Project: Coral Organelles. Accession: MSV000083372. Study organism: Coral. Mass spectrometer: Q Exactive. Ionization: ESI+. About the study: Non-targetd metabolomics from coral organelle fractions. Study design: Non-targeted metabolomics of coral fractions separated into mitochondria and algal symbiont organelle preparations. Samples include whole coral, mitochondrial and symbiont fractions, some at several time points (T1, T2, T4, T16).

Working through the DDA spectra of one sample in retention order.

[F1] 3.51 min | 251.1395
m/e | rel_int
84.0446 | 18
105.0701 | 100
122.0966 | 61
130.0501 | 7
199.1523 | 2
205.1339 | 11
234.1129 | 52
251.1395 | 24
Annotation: Ion C13H19N2O3+, likely [M+H]+ of C13H18N2O3; structure open. Class: Carboxylic acids and derivatives.
Structure candidates for C13H18N2O3 [M+H]+, most likely first: 2-amino-5-oxo-5-(2-phenylethylamino)pentanoic acid, NC(CCC(=O)NCCc1ccccc1)C(=O)O (in silico) 0.23 | not listed 0.77
Fragment ions: m/z 84.0446 C4H6NO+ | m/z 105.0701 C8H9+ | m/z 122.0966 C8H12N+ | m/z 130.0501 C5H8NO3+ | m/z 205.1339 C12H17N2O+ (loss of CH2O2) | m/z 234.1129 C13H16NO3+ (loss of NH3) | m/z 251.1395 C13H19N2O3+ precursor

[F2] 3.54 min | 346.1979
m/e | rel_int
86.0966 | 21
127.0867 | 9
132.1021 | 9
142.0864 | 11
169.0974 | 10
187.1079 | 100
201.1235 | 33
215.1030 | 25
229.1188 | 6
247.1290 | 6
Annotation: Ion C15H28N3O6+, likely [M+H]+ of C15H27N3O6; structure open. Class: Polypeptides.
Structure candidates for C15H27N3O6 [M+H]+, most likely first: Val-Asp-Ile, CCC(C)C(NC(=O)C(CC(=O)O)NC(=O)C(N)C(C)C)C(=O)O 0.06 | Asp-Val-Ile, CCC(C)C(NC(=O)C(NC(=O)C(N)CC(=O)O)C(C)C)C(=O)O 0.04 | Leu-Asp-Val, CC(C)CC(N)C(=O)NC(CC(=O)O)C(=O)NC(C(=O)O)C(C)C 0.04 | Val-Asp-Leu, CC(C)CC(NC(=O)C(CC(=O)O)NC(=O)C(N)C(C)C)C(=O)O 0.03 | Asp-Val-Leu, CC(C)CC(NC(=O)C(NC(=O)C(N)CC(=O)O)C(C)C)C(=O)O 0.03 | not listed 0.80
Fragment ions: m/z 86.0966 C5H12N+ | m/z 127.0867 C6H11N2O+ | m/z 132.1021 C6H14NO2+ | m/z 142.0864 C7H12NO2+ | m/z 169.0974 C8H13N2O2+ | m/z 187.1079 C8H15N2O3+ | m/z 201.1235 C9H17N2O3+ | m/z 215.1030 C9H15N2O4+ | m/z 229.1188 C10H17N2O4+ | m/z 247.1290 C10H19N2O5+ (loss of C5H9NO)

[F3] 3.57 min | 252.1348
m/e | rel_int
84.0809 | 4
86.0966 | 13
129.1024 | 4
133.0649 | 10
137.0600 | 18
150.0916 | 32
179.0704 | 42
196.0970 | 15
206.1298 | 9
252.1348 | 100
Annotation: Best ion formula, uncertain: C12H18N3O3+.
Fragment ions: m/z 84.0809 C5H10N+ | m/z 86.0966 C5H12N+ | m/z 129.1024 C6H13N2O+ | m/z 133.0649 C9H9O+ | m/z 137.0600 C8H9O2+ | m/z 150.0916 C9H12NO+ | m/z 179.0704 C10H11O3+ (loss of C2H7N3) | m/z 196.0970 C10H14NO3+ (loss of C2H4N2) | m/z 206.1298 C11H16N3O+ (loss of CH2O2) | m/z 252.1348 C12H18N3O3+ precursor

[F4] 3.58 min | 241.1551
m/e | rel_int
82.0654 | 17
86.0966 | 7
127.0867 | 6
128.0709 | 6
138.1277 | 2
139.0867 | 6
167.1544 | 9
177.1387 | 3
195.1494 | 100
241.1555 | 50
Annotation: Ion C12H21N2O3+, likely [M+H]+ of C12H20N2O3; structure open. Class: Carboxylic acids and derivatives.
Structure candidates for C12H20N2O3 [M+H]+, most likely first: CCC(C)C(NC(=O)C1=NCCCC1)C(=O)O (in silico) 0.13 | CC(C)CC(NC(=O)C1=NCCCC1)C(=O)O (in silico) 0.05 | CCC(C)C(NC(=O)C(C)=C1CNC1)C(=O)O 0.03 | not listed 0.79
Fragment ions: m/z 82.0654 C5H8N+ | m/z 86.0966 C5H12N+ | m/z 127.0867 C6H11N2O+ | m/z 128.0709 C6H10NO2+ | m/z 139.0867 C7H11N2O+ | m/z 167.1544 C10H19N2+ (loss of C2H2O3) | m/z 195.1494 C11H19N2O+ (loss of CH2O2) | m/z 241.1555 C12H21N2O3+ precursor

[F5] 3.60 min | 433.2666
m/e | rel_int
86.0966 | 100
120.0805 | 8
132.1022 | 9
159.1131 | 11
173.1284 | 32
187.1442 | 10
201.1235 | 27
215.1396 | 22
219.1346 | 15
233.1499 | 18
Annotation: Ion C19H37N4O7+, likely [M+H]+ of C19H36N4O7; structure open.
Fragment ions: m/z 86.0966 C5H12N+ | m/z 120.0805 C8H10N+ | m/z 132.1022 C6H14NO2+ | m/z 159.1131 C7H15N2O2+ | m/z 173.1284 C8H17N2O2+ | m/z 187.1442 C9H19N2O2+ | m/z 201.1235 C9H17N2O3+ | m/z 215.1396 C10H19N2O3+ | m/z 219.1346 C9H19N2O4+ | m/z 233.1499 C10H21N2O4+

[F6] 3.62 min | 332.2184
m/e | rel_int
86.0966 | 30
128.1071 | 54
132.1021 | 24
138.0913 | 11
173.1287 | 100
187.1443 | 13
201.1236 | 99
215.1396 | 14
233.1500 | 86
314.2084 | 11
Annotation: Ion C15H30N3O5+, likely [M+H]+ of C15H29N3O5; structure open. Class: Polypeptides.
Structure candidates for C15H29N3O5 [M+H]+, most likely first: Val-Thr-Ile, CCC(C)C(NC(=O)C(NC(=O)C(N)C(C)C)C(C)O)C(=O)O 0.08 | Val-Thr-Leu, CC(C)CC(NC(=O)C(NC(=O)C(N)C(C)C)C(C)O)C(=O)O 0.06 | not listed 0.86
Fragment ions: m/z 86.0966 C5H12N+ | m/z 128.1071 C7H14NO+ | m/z 132.1021 C6H14NO2+ | m/z 138.0913 C8H12NO+ | m/z 173.1287 C8H17N2O2+ | m/z 187.1443 C9H19N2O2+ | m/z 201.1236 C9H17N2O3+ | m/z 215.1396 C10H19N2O3+ | m/z 233.1500 C10H21N2O4+ (loss of C5H9NO) | m/z 314.2084 C15H28N3O4+ (loss of H2O)

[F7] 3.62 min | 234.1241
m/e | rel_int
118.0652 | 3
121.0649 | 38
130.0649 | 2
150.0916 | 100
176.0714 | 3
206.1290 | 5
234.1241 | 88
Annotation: Ion C12H16N3O2+, likely [M+H]+ of C12H15N3O2; structure open.
Fragment ions: m/z 121.0649 C8H9O+ | m/z 150.0916 C9H12NO+ (loss of C3H4N2O) | m/z 206.1290 C11H16N3O+ (loss of CO) | m/z 234.1241 C12H16N3O2+ precursor

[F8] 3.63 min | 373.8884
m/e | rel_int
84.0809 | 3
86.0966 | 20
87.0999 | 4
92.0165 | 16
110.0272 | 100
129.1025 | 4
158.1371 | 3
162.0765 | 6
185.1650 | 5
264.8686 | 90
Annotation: No confident match or formula.

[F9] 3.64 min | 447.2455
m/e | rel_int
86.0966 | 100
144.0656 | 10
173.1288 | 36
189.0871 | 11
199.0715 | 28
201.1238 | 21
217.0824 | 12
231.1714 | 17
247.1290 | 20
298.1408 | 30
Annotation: Ion C19H35N4O8+, likely [M+H]+ of C19H34N4O8; structure open.
Fragment ions: m/z 86.0966 C5H12N+ | m/z 144.0656 C6H10NO3+ | m/z 173.1288 C8H17N2O2+ | m/z 189.0871 C7H13N2O4+ | m/z 199.0715 C8H11N2O4+ | m/z 201.1238 C9H17N2O3+ | m/z 217.0824 C8H13N2O5+ | m/z 231.1714 C11H23N2O3+ | m/z 247.1290 C10H19N2O5+ | m/z 298.1408 C13H20N3O5+

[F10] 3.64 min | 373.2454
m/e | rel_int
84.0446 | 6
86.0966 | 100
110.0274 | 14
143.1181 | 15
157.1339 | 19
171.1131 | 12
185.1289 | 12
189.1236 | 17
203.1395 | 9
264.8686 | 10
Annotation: Ion C17H33N4O5+, likely [M+H]+ of C17H32N4O5; structure open.
Fragment ions: m/z 84.0446 C4H6NO+ | m/z 86.0966 C5H12N+ | m/z 143.1181 C7H15N2O+ | m/z 157.1339 C8H17N2O+ | m/z 171.1131 C8H15N2O2+ | m/z 185.1289 C9H17N2O2+ | m/z 189.1236 C8H17N2O3+ | m/z 203.1395 C9H19N2O3+

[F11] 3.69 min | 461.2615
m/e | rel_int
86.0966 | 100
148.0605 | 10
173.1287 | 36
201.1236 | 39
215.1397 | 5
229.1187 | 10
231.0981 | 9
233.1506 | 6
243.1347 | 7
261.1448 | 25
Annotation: Ion C20H37N4O8+, likely [M+H]+ of C20H36N4O8; structure open.
Fragment ions: m/z 86.0966 C5H12N+ | m/z 148.0605 C5H10NO4+ | m/z 173.1287 C8H17N2O2+ | m/z 201.1236 C9H17N2O3+ | m/z 215.1397 C10H19N2O3+ | m/z 229.1187 C10H17N2O4+ | m/z 231.0981 C9H15N2O5+ | m/z 233.1506 C10H21N2O4+ | m/z 243.1347 C11H19N2O4+ | m/z 261.1448 C11H21N2O5+

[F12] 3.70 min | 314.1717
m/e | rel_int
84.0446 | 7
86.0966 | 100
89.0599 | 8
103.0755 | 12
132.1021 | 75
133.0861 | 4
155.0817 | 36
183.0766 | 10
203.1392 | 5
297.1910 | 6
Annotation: Ion C14H24N3O5+, likely [M+H]+ of C14H23N3O5; structure open.
Structure candidates for C14H23N3O5 [M+H]+, most likely first: CCC(C)C(NC(=O)C(C)NC(=O)C1CCC(=O)N1)C(=O)O (in silico) 0.08 | CC(C)CC(NC(=O)C(C)NC(=O)C1CCC(=O)N1)C(=O)O (in silico) 0.03 | not listed 0.89
Fragment ions: m/z 84.0446 C4H6NO+ | m/z 86.0966 C5H12N+ | m/z 89.0599 C4H9O2+ | m/z 103.0755 C5H11O2+ | m/z 132.1021 C6H14NO2+ | m/z 133.0861 C6H13O3+ | m/z 155.0817 C7H11N2O2+ | m/z 183.0766 C8H11N2O3+ | m/z 203.1392 C9H19N2O3+

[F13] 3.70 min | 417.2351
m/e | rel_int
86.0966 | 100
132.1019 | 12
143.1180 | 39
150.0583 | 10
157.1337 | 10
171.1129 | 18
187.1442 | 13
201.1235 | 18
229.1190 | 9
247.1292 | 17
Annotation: Ion C18H33N4O7+, likely [M+H]+ of C18H32N4O7; structure open. Class: Polypeptides.
Fragment ions: m/z 86.0966 C5H12N+ | m/z 132.1019 C6H14NO2+ | m/z 143.1180 C7H15N2O+ | m/z 157.1337 C8H17N2O+ | m/z 171.1129 C8H15N2O2+ | m/z 187.1442 C9H19N2O2+ | m/z 201.1235 C9H17N2O3+ | m/z 229.1190 C10H17N2O4+ | m/z 247.1292 C10H19N2O5+

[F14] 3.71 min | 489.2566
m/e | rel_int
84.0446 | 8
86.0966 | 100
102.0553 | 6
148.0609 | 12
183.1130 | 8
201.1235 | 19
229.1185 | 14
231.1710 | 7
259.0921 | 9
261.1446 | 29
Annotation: Ion C21H37N4O9+, likely [M+H]+ of C21H36N4O9; structure open. Class: Polypeptides.
Fragment ions: m/z 84.0446 C4H6NO+ | m/z 86.0966 C5H12N+ | m/z 102.0553 C4H8NO2+ | m/z 148.0609 C5H10NO4+ | m/z 183.1130 C9H15N2O2+ | m/z 201.1235 C9H17N2O3+ | m/z 229.1185 C10H17N2O4+ | m/z 231.1710 C11H23N2O3+ | m/z 259.0921 C10H15N2O6+ | m/z 261.1446 C11H21N2O5+

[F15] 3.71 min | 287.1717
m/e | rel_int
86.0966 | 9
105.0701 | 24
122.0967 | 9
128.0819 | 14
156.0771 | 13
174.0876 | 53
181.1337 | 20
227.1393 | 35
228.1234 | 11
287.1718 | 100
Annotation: Ion C12H23N4O4+, likely [M+H]+ of C12H22N4O4; structure open. Class: Carboxylic acids and derivatives.
Fragment ions: m/z 86.0966 C5H12N+ | m/z 105.0701 C8H9+ | m/z 122.0967 C8H12N+ | m/z 128.0819 C5H10N3O+ | m/z 156.0771 C6H10N3O2+ | m/z 174.0876 C6H12N3O3+ | m/z 181.1337 C10H17N2O+ | m/z 227.1393 C11H19N2O3+ (loss of CH4N2O) | m/z 228.1234 C11H18NO4+ (loss of CH5N3) | m/z 287.1718 C12H23N4O4+ precursor

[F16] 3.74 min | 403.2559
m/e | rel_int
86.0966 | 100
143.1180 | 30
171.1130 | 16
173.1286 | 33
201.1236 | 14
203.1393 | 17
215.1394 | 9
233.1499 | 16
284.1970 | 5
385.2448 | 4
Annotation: Ion C18H35N4O6+, likely [M+H]+ of C18H34N4O6; structure open. Class: Polypeptides.
Fragment ions: m/z 86.0966 C5H12N+ | m/z 143.1180 C7H15N2O+ | m/z 171.1130 C8H15N2O2+ | m/z 173.1286 C8H17N2O2+ | m/z 201.1236 C9H17N2O3+ | m/z 203.1393 C9H19N2O3+ | m/z 215.1394 C10H19N2O3+ | m/z 233.1499 C10H21N2O4+ | m/z 284.1970 C14H26N3O3+

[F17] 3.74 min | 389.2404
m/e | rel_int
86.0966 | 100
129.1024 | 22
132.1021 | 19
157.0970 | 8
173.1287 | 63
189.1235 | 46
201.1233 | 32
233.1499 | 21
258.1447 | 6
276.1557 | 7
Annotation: Ion C17H33N4O6+, likely [M+H]+ of C17H32N4O6; structure open. Class: Polypeptides.
Structure candidates for C17H32N4O6 [M+H]+, most likely first: CC(C)CC(NC(=O)C(N)CO)C(=O)NC(CC(C)C)C(=O)NCC(=O)O (in silico) 0.12 | CCC(C)C(NC(=O)C(N)CO)C(=O)NC(CC(C)C)C(=O)NCC(=O)O (in silico) 0.03 | not listed 0.85
Fragment ions: m/z 86.0966 C5H12N+ | m/z 129.1024 C6H13N2O+ | m/z 132.1021 C6H14NO2+ | m/z 157.0970 C7H13N2O2+ | m/z 173.1287 C8H17N2O2+ | m/z 189.1235 C8H17N2O3+ | m/z 201.1233 C9H17N2O3+ | m/z 233.1499 C10H21N2O4+ | m/z 258.1447 C11H20N3O4+ | m/z 276.1557 C11H22N3O5+

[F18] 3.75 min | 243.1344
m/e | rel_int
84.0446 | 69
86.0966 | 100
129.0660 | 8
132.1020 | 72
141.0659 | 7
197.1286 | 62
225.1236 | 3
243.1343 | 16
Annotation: Ion C11H19N2O4+, likely [M+H]+ of C11H18N2O4; structure open. Class: Carboxylic acids and derivatives.
Structure candidates for C11H18N2O4 [M+H]+, most likely first: 3-(5-butan-2-yl-3,6-dioxopiperazin-2-yl)propanoic acid, CCC(C)C1NC(=O)C(CCC(=O)O)NC1=O 0.07 | PyroglutamylIsoleucine, CCC(C)C(NC(=O)C1CCC(=O)N1)C(=O)O 0.06 | Pyroglutamylleucine, CC(C)CC(NC(=O)C1CCC(=O)N1)C(=O)O 0.05 | not listed 0.82
Fragment ions: m/z 84.0446 C4H6NO+ | m/z 86.0966 C5H12N+ | m/z 129.0660 C5H9N2O2+ | m/z 132.1020 C6H14NO2+ | m/z 141.0659 C6H9N2O2+ | m/z 197.1286 C10H17N2O2+ (loss of CH2O2) | m/z 243.1343 C11H19N2O4+ precursor

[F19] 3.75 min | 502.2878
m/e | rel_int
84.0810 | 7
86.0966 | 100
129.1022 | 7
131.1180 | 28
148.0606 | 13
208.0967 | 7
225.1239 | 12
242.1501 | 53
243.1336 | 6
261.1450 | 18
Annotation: Ion C22H40N5O8+, likely [M+H]+ of C22H39N5O8; structure open.
Fragment ions: m/z 84.0810 C5H10N+ | m/z 86.0966 C5H12N+ | m/z 129.1022 C6H13N2O+ | m/z 131.1180 C6H15N2O+ | m/z 148.0606 C5H10NO4+ | m/z 208.0967 C11H14NO3+ | m/z 225.1239 C11H17N2O3+ | m/z 242.1501 C11H20N3O3+ | m/z 243.1336 C11H19N2O4+ | m/z 261.1450 C11H21N2O5+

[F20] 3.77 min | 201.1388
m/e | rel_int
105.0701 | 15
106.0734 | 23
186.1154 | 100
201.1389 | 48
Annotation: The ion is C13H17N2+.
Structure candidates for C13H18N2O [M+H-H2O]+, most likely first: 5-MeO-DMT, COc1ccc2[nH]cc(CCN(C)C)c2c1 0.30 | not listed 0.70
Fragment ions: m/z 105.0701 C8H9+ (loss of C5H8N2) | m/z 186.1154 C12H14N2+• | m/z 201.1389 C13H17N2+ precursor

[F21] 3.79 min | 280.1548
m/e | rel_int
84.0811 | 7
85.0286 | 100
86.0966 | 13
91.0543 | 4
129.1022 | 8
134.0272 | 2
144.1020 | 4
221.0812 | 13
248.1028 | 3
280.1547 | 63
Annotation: The ion is C15H22NO4+. Class: Fatty Acyls.
Fragment ions: m/z 84.0811 C5H10N+ | m/z 85.0286 C4H5O2+ | m/z 86.0966 C5H12N+ | m/z 91.0543 C7H7+ | m/z 221.0812 C12H13O4+ (loss of C3H9N) | m/z 280.1547 C15H22NO4+ precursor

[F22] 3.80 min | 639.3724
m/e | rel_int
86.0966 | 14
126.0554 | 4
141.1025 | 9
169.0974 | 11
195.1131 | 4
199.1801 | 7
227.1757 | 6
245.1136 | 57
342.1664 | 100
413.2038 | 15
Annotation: Ion C30H51N6O9+, likely [M+H]+ of C30H50N6O9; structure open. Class: Polypeptides.
Fragment ions: m/z 86.0966 C5H12N+ | m/z 126.0554 C6H8NO2+ | m/z 141.1025 C7H13N2O+ | m/z 169.0974 C8H13N2O2+ | m/z 195.1131 C10H15N2O2+ | m/z 199.1801 C11H23N2O+ | m/z 227.1757 C12H23N2O2+ | m/z 245.1136 C10H17N2O5+ | m/z 342.1664 C15H24N3O6+ | m/z 413.2038 C18H29N4O7+

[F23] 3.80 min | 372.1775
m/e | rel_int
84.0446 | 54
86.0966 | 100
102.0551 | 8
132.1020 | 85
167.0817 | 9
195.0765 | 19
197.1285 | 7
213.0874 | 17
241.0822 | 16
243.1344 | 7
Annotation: The ion is C16H26N3O7+. Class: Carboxylic acids and derivatives.
Structure candidates for C16H27N3O8 [M+H-H2O]+, most likely first: Glu-Glu-Leu, CC(C)CC(NC(=O)C(CCC(=O)O)NC(=O)C(N)CCC(=O)O)C(=O)O 0.10 | Glu-Glu-Ile, CCC(C)C(NC(=O)C(CCC(=O)O)NC(=O)C(N)CCC(=O)O)C(=O)O 0.04 | not listed 0.86
Fragment ions: m/z 84.0446 C4H6NO+ | m/z 86.0966 C5H12N+ | m/z 102.0551 C4H8NO2+ | m/z 132.1020 C6H14NO2+ | m/z 167.0817 C8H11N2O2+ | m/z 195.0765 C9H11N2O3+ | m/z 197.1285 C10H17N2O2+ | m/z 213.0874 C9H13N2O4+ | m/z 241.0822 C10H13N2O5+ | m/z 243.1344 C11H19N2O4+

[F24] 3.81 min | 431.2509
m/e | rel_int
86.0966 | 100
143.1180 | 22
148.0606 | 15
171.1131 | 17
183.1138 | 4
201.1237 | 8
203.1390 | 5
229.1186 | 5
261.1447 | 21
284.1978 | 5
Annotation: Ion C19H35N4O7+, likely [M+H]+ of C19H34N4O7; structure open.
Fragment ions: m/z 86.0966 C5H12N+ | m/z 143.1180 C7H15N2O+ | m/z 148.0606 C5H10NO4+ | m/z 171.1131 C8H15N2O2+ | m/z 201.1237 C9H17N2O3+ | m/z 203.1390 C9H19N2O3+ | m/z 229.1186 C10H17N2O4+ | m/z 261.1447 C11H21N2O5+ | m/z 284.1978 C14H26N3O3+

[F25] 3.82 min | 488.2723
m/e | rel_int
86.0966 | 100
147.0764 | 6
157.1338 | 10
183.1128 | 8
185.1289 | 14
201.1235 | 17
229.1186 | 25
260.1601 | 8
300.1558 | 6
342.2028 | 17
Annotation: Ion C21H38N5O8+, likely [M+H]+ of C21H37N5O8; structure open. Class: Polypeptides.
Fragment ions: m/z 86.0966 C5H12N+ | m/z 147.0764 C5H11N2O3+ | m/z 157.1338 C8H17N2O+ | m/z 183.1128 C9H15N2O2+ | m/z 185.1289 C9H17N2O2+ | m/z 201.1235 C9H17N2O3+ | m/z 229.1186 C10H17N2O4+ | m/z 260.1601 C11H22N3O4+ | m/z 300.1558 C13H22N3O5+ | m/z 342.2028 C16H28N3O5+

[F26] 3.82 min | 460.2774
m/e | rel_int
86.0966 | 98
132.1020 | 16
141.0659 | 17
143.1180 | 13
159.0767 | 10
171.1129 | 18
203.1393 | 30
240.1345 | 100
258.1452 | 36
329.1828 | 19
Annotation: Ion C20H38N5O7+, likely [M+H]+ of C20H37N5O7; structure open. Class: Carboxylic acids and derivatives.
Fragment ions: m/z 86.0966 C5H12N+ | m/z 132.1020 C6H14NO2+ | m/z 141.0659 C6H9N2O2+ | m/z 143.1180 C7H15N2O+ | m/z 159.0767 C6H11N2O3+ | m/z 171.1129 C8H15N2O2+ | m/z 203.1393 C9H19N2O3+ | m/z 240.1345 C11H18N3O3+ | m/z 258.1452 C11H20N3O4+ | m/z 329.1828 C14H25N4O5+

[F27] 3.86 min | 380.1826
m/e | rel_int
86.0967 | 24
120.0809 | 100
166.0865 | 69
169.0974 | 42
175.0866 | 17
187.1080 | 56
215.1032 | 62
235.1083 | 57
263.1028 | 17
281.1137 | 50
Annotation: Ion C18H26N3O6+, likely [M+H]+ of C18H25N3O6; structure open.
Structure candidates for C18H25N3O6 [M+H]+, most likely first: Val-Asp-Phe, CC(C)C(N)C(=O)NC(CC(=O)O)C(=O)NC(Cc1ccccc1)C(=O)O 0.43 | not listed 0.57
Fragment ions: m/z 86.0967 C5H12N+ | m/z 120.0809 C8H10N+ | m/z 166.0865 C9H12NO2+ | m/z 169.0974 C8H13N2O2+ | m/z 175.0866 C10H11N2O+ | m/z 187.1080 C8H15N2O3+ | m/z 215.1032 C9H15N2O4+ | m/z 235.1083 C12H15N2O3+ | m/z 263.1028 C13H15N2O4+ | m/z 281.1137 C13H17N2O5+ (loss of C5H9NO)

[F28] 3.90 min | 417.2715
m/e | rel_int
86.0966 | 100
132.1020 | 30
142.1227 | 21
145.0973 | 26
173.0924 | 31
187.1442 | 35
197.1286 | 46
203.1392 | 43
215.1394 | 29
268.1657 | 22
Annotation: Ion C19H37N4O6+, likely [M+H]+ of C19H36N4O6; structure open. Class: Polypeptides.
Fragment ions: m/z 86.0966 C5H12N+ | m/z 132.1020 C6H14NO2+ | m/z 142.1227 C8H16NO+ | m/z 145.0973 C6H13N2O2+ | m/z 173.0924 C7H13N2O3+ | m/z 187.1442 C9H19N2O2+ | m/z 197.1286 C10H17N2O2+ | m/z 203.1392 C9H19N2O3+ | m/z 215.1394 C10H19N2O3+ | m/z 268.1657 C13H22N3O3+

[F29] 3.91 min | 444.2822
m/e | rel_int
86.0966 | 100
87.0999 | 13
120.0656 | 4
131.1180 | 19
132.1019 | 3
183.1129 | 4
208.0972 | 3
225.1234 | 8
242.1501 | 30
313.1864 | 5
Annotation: Ion C20H38N5O6+, likely [M+H]+ of C20H37N5O6; structure open.
Fragment ions: m/z 86.0966 C5H12N+ | m/z 131.1180 C6H15N2O+ | m/z 225.1234 C11H17N2O3+ | m/z 242.1501 C11H20N3O3+ | m/z 313.1864 C14H25N4O4+

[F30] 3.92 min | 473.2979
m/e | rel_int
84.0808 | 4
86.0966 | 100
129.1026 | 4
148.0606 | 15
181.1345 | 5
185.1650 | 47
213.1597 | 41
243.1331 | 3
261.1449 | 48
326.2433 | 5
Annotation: Ion C22H41N4O7+, likely [M+H]+ of C22H40N4O7; structure open.
Fragment ions: m/z 86.0966 C5H12N+ | m/z 148.0606 C5H10NO4+ | m/z 181.1345 C10H17N2O+ | m/z 185.1650 C10H21N2O+ | m/z 213.1597 C11H21N2O2+ | m/z 261.1449 C11H21N2O5+ | m/z 326.2433 C17H32N3O3+

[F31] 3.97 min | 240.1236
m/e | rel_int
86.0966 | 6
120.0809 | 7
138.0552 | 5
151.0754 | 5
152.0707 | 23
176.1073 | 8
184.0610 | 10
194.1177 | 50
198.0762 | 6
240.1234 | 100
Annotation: Ion C12H18NO4+, likely [M+H]+ of C12H17NO4; structure open. Class: Carboxylic acids and derivatives.
Fragment ions: m/z 86.0966 C5H12N+ | m/z 120.0809 C8H10N+ | m/z 138.0552 C7H8NO2+ | m/z 151.0754 C9H11O2+ (loss of C3H7NO2) | m/z 152.0707 C8H10NO2+ (loss of C4H8O2) | m/z 176.1073 C11H14NO+ (loss of CH2O2 + H2O) | m/z 184.0610 C8H10NO4+ (loss of C4H8) | m/z 194.1177 C11H16NO2+ (loss of CH2O2) | m/z 198.0762 C9H12NO4+ (loss of C3H6) | m/z 240.1234 C12H18NO4+ precursor

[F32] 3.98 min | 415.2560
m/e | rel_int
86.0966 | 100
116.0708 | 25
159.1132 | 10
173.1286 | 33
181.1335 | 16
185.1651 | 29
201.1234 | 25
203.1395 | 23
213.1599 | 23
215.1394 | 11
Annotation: Ion C19H35N4O6+, likely [M+H]+ of C19H34N4O6; structure open.
Fragment ions: m/z 86.0966 C5H12N+ | m/z 116.0708 C5H10NO2+ | m/z 159.1132 C7H15N2O2+ | m/z 173.1286 C8H17N2O2+ | m/z 181.1335 C10H17N2O+ | m/z 185.1651 C10H21N2O+ | m/z 201.1234 C9H17N2O3+ | m/z 203.1395 C9H19N2O3+ | m/z 213.1599 C11H21N2O2+ | m/z 215.1394 C10H19N2O3+

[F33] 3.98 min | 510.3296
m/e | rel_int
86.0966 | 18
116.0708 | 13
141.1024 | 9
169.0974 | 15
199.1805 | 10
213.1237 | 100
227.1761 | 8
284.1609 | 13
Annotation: Ion C25H44N5O6+, likely [M+H]+ of C25H43N5O6; structure open. Class: Polypeptides.
Fragment ions: m/z 86.0966 C5H12N+ | m/z 116.0708 C5H10NO2+ | m/z 141.1024 C7H13N2O+ | m/z 169.0974 C8H13N2O2+ | m/z 199.1805 C11H23N2O+ | m/z 213.1237 C10H17N2O3+ | m/z 227.1761 C12H23N2O2+ | m/z 284.1609 C13H22N3O4+

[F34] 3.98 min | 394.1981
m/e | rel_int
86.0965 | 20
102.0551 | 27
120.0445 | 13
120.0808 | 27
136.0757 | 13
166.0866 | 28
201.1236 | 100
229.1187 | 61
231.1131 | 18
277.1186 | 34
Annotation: [M+H]+ of C19H27N3O6: Glu-Val-Phe, CC(C)C(NC(=O)C(N)CCC(=O)O)C(=O)NC(Cc1ccccc1)C(=O)O, or an isomer much like it.
Structure candidates for C19H27N3O6 [M+H]+, most likely first: Glu-Val-Phe, CC(C)C(NC(=O)C(N)CCC(=O)O)C(=O)NC(Cc1ccccc1)C(=O)O 0.07 | Val-Glu-Phe, CC(C)C(N)C(=O)NC(CCC(=O)O)C(=O)NC(Cc1ccccc1)C(=O)O 0.03 | not listed 0.90
Fragment ions: m/z 86.0965 C5H12N+ | m/z 102.0551 C4H8NO2+ | m/z 120.0445 C7H6NO+ | m/z 120.0808 C8H10N+ | m/z 136.0757 C8H10NO+ | m/z 166.0866 C9H12NO2+ | m/z 201.1236 C9H17N2O3+ | m/z 229.1187 C10H17N2O4+ | m/z 231.1131 C13H15N2O2+ | m/z 277.1186 C14H17N2O4+

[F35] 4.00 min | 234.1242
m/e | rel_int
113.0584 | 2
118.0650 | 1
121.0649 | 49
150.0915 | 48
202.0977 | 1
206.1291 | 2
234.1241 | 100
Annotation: Ion C12H16N3O2+, likely [M+H]+ of C12H15N3O2; structure open.
Fragment ions: m/z 121.0649 C8H9O+ | m/z 150.0915 C9H12NO+ (loss of C3H4N2O) | m/z 206.1291 C11H16N3O+ (loss of CO) | m/z 234.1241 C12H16N3O2+ precursor

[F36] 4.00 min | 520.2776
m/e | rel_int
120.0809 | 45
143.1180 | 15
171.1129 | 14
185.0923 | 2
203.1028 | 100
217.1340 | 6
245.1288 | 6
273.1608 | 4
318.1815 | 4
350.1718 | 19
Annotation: Ion C25H38N5O7+, likely [M+H]+ of C25H37N5O7; structure open. Class: Polypeptides.
Fragment ions: m/z 120.0809 C8H10N+ | m/z 143.1180 C7H15N2O+ | m/z 171.1129 C8H15N2O2+ | m/z 203.1028 C8H15N2O4+ | m/z 217.1340 C13H17N2O+ | m/z 245.1288 C14H17N2O2+ | m/z 350.1718 C17H24N3O5+

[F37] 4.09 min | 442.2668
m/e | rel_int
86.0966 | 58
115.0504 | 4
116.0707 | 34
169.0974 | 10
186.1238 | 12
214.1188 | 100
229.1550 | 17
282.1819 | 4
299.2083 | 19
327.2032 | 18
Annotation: Ion C20H36N5O6+, likely [M+H]+ of C20H35N5O6; structure open.
Fragment ions: m/z 86.0966 C5H12N+ | m/z 115.0504 C4H7N2O2+ | m/z 116.0707 C5H10NO2+ | m/z 169.0974 C8H13N2O2+ | m/z 186.1238 C8H16N3O2+ | m/z 214.1188 C9H16N3O3+ | m/z 229.1550 C11H21N2O3+ | m/z 282.1819 C14H24N3O3+ | m/z 299.2083 C14H27N4O3+ | m/z 327.2032 C15H27N4O4+

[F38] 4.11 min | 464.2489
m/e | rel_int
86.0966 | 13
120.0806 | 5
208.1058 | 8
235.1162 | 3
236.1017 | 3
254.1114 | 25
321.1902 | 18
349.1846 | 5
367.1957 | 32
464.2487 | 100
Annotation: Ion C20H35N5NaO6+, likely [M+Na]+ of C20H35N5O6; structure open.
Fragment ions: m/z 86.0966 C5H12N+ | m/z 120.0806 C8H10N+ | m/z 208.1058 C8H15N3NaO2+ | m/z 235.1162 C9H16N4NaO2+ | m/z 254.1114 C9H17N3NaO4+ | m/z 321.1902 C14H26N4NaO3+ | m/z 349.1846 C15H26N4NaO4+ | m/z 367.1957 C15H28N4NaO5+ (loss of C5H7NO) | m/z 464.2487 C20H35N5NaO6+ precursor
